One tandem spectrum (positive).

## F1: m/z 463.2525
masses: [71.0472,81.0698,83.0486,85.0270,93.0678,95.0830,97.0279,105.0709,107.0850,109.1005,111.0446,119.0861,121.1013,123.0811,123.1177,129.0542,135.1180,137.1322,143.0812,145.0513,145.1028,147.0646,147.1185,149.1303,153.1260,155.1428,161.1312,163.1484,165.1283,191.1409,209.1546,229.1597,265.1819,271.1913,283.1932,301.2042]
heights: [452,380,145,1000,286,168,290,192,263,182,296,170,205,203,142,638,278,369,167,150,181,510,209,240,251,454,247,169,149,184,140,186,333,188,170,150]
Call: The ion is C22H39O10+. Likely class: Fatty Acyls. Elutes at 2.3 min.

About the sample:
Acquired on: Maxis II HD Bruker q-TOF
Run type: standard
Study: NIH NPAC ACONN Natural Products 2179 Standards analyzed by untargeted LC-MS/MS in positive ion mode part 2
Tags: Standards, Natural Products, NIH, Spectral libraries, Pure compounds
